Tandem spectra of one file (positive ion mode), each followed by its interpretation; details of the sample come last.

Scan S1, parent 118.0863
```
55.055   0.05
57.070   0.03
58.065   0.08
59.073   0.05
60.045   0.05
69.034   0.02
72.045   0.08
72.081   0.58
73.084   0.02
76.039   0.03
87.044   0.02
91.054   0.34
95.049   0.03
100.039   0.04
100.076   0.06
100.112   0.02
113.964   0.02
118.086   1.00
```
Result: Composition C5H12NO2+; not identified further. Estimated probability 1.00. tR 3.8 min.
Assigned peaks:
  118.086 C5H12NO2+ (precursor)
  100.076 C5H10NO+
  76.039 C2H6NO2+
  72.081 C4H10N+
  72.045 C3H6NO+
  60.045 C2H6NO+
  58.065 C3H8N+
  57.070 C4H9+
  55.055 C4H7+

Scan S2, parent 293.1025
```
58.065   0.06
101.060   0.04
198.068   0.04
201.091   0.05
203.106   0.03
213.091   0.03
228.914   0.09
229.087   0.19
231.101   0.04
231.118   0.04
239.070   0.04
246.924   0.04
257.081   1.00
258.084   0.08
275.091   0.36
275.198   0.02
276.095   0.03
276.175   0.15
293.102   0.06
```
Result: [M+H]+ of C15H16O6. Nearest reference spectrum Altenuene, COc1cc(O)c2c(c1)C1=CC(O)C(O)CC1(C)OC2=O; the fit is partial, so an isomer is as likely. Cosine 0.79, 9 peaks. tR 3.7 min.
Assigned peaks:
  293.102 C15H17O6+ (precursor)
  275.091 C15H15O5+
  257.081 C15H13O4+
  239.070 C15H11O3+
  231.101 C14H15O3+
  213.091 C14H13O2+
  203.106 C13H15O2+

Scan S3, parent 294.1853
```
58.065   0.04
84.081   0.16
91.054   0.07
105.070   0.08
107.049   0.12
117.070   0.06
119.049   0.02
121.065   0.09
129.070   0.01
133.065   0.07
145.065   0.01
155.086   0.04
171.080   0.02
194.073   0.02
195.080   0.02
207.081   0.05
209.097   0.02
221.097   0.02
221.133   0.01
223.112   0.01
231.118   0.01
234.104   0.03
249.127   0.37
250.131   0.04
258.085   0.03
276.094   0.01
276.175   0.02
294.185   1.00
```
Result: Ion C20H24NO+, likely [M+H]+ of C20H23NO; structure open. Estimated probability 0.98. tR 3.8 min.
Assigned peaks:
  294.185 C20H24NO+ (precursor)
  276.175 C20H22N+
  249.127 C18H17O+
  221.097 C16H13O+
  209.097 C15H13O+
  207.081 C15H11O+
  195.080 C14H11O+
  171.080 C12H11O+
  155.086 C12H11+
  133.065 C9H9O+
  121.065 C8H9O+
  119.049 C8H7O+
  117.070 C9H9+
  107.049 C7H7O+
  105.070 C8H9+
  91.054 C7H7+
  84.081 C5H10N+
  58.065 C3H8N+

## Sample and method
Instrument: Q Exactive
Extract: ethyl acetate
Run type: standard
Method: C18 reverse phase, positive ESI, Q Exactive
Data set: Chemical and Genetic Fungal Diversity
Accession: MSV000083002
